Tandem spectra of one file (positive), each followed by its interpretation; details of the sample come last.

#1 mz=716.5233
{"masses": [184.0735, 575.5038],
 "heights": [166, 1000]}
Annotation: Ion formula C39H75NO8P+; adduct and structure open. Class: Glycerophospholipids. (p = 0.99). It comes off at 384 s.
Assigned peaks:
575.5038 = C37H67O4+
184.0735 = C5H15NO4P+

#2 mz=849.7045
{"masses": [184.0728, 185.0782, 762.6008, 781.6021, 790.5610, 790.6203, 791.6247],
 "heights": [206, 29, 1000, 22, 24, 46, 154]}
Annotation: Ion formula C47H98N2O8P+; adduct and structure open. (p = 0.96). It comes off at 428 s.
Assigned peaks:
791.6247 = C43H88N2O8P+ loss of C4H10
762.6008 = C42H85NO8P+ loss of C5H13N
184.0728 = C5H15NO4P+

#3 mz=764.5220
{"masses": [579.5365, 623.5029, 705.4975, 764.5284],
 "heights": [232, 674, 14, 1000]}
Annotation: Fragments are those of a phosphatidylethanolamine. Mass fits PE 38:6, C43H74NO8P, as [M+H]+. It comes off at 376 s.
Assigned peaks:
764.5284 = precursor
579.5365 = C37H71O4+

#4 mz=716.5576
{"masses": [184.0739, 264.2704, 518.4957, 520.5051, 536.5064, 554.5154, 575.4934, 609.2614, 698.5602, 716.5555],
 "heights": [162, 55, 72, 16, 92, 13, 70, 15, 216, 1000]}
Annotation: [M+H]+ of PC O-32:2, C40H78NO7P (rule-based lipid annotation). It comes off at 358 s.
Assigned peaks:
716.5555 = precursor
554.5154 = C34H68NO4+
536.5064 = C34H66NO3+
518.4957 = C34H64NO2+
264.2704 = C18H34N+
184.0739 = C5H15NO4P+

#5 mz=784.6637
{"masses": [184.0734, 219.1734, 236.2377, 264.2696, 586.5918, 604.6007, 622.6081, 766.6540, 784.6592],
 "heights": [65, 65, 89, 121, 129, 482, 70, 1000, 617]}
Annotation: Ion C46H90NO8+; neutral C46H89NO8, RDBE 3; structure open. It comes off at 475 s.
Assigned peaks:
784.6592 = precursor
766.6540 = C46H88NO7+ loss of H2O
604.6007 = C40H78NO2+
586.5918 = C40H76NO+
264.2696 = C18H34N+
236.2377 = C16H30N+

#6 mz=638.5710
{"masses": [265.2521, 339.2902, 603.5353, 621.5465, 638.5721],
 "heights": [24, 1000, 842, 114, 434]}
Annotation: C39H76NO5+; most likely C39H72O5 as [M+NH4]+. No structure assigned. Class: Glycerolipids. (p = 1.00). It comes off at 480 s.
Assigned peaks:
638.5721 = precursor
621.5465 = C39H73O5+ loss of NH3
603.5353 = C39H71O4+ loss of H2O + NH3
339.2902 = C21H39O3+

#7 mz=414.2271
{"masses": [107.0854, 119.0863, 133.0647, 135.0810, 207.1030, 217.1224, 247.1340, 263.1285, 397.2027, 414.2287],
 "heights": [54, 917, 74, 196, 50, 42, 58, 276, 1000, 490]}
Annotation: C24H32NO5+; most likely C24H28O5 as [M+NH4]+. No structure assigned. (p = 0.88). It comes off at 55 s.
Assigned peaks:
414.2287 = precursor
397.2027 = C24H29O5+ loss of NH3
263.1285 = C15H19O4+
247.1340 = C15H19O3+
217.1224 = C14H17O2+
207.1030 = C12H15O3+
135.0810 = C9H11O+
133.0647 = C9H9O+
119.0863 = C9H11+
107.0854 = C8H11+

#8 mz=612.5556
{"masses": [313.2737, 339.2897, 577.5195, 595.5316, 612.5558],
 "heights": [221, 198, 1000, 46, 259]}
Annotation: C37H74NO5+; most likely C37H70O5 as [M+NH4]+. No structure assigned. Class: Glycerolipids. (p = 0.98). It comes off at 479 s.
Assigned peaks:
612.5558 = precursor
595.5316 = C37H71O5+ loss of NH3
577.5195 = C37H69O4+ loss of H2O + NH3
339.2897 = C21H39O3+
313.2737 = C19H37O3+

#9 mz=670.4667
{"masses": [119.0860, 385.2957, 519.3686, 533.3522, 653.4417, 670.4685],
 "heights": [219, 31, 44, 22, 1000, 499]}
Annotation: Ion formula probably C40H64NO7+. (p = 0.87). It comes off at 322 s.
Assigned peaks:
670.4685 = precursor
653.4417 = C40H61O7+ loss of NH3
519.3686 = C31H51O6+
119.0860 = C9H11+

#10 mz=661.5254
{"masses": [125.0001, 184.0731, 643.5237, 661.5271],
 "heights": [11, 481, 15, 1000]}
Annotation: C36H74N2O6P+; most likely C36H73N2O6P as [M+H]+. No structure assigned. Class: Sphingolipids. (p = 0.99). It comes off at 281 s.
Assigned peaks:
661.5271 = precursor
184.0731 = C5H15NO4P+

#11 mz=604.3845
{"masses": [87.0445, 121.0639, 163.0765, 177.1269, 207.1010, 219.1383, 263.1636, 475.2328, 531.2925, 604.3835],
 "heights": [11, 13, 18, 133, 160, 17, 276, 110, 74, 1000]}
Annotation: Cc1cc(CCC(=O)OCCOCCOCCOC(=O)CCc2cc(C)c(O)c(C(C)(C)C)c2)cc(C(C)(C)C)c1O or a close isomer (C34H50O8, [M+NH4]+). Class: Benzene and substituted derivatives. (p = 0.96). It comes off at 69 s.
Assigned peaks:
604.3835 = precursor
475.2328 = C26H35O8+
263.1636 = C16H23O3+
219.1383 = C14H19O2+
207.1010 = C12H15O3+
177.1269 = C12H17O+
163.0765 = C10H11O2+
87.0445 = C4H7O2+
Ranked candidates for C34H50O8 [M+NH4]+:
Cc1cc(CCC(=O)OCCOCCOCCOC(=O)CCc2cc(C)c(O)c(C(C)(C)C)c2)cc(C(C)(C)C)c1O 0.40
Cc1cc(O)c(C(C)(C)C)cc1CCC(=O)OCCOCCOCCOC(=O)CCc1cc(C(C)(C)C)c(O)cc1C 0.05
none of these 0.55

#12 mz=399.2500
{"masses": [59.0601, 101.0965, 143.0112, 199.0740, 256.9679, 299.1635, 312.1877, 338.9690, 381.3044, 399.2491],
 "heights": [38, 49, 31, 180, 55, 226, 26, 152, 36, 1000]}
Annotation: Best structure, with high confidence: Tri(butoxyethyl)phosphate, CCCCOCCOP(=O)(OCCOCCCC)OCCOCCCC (C18H39O7P, [M+H]+). Class: Organic phosphoric acids and derivatives. (p = 0.91). It comes off at 117 s.
Assigned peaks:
399.2491 = precursor
299.1635 = C12H28O6P+ from *OP(=O)(OCCOCCCC)OCCOCCCC
199.0740 = C6H16O5P+
143.0112 = C2H8O5P+
101.0965 = C6H13O+ from *CCOCCCC
Ranked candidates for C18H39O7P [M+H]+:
Tri(butoxyethyl)phosphate, CCCCOCCOP(=O)(OCCOCCCC)OCCOCCCC 0.91
none of these 0.09

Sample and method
Sample origin: Homo sapiens
Sample: method: reversed-phase LC-MS, positive mode, QTOF; treatment: peak exercise; clinical group: scleroderma, high risk, borderline pulmonary pressures; material: plasma
Project: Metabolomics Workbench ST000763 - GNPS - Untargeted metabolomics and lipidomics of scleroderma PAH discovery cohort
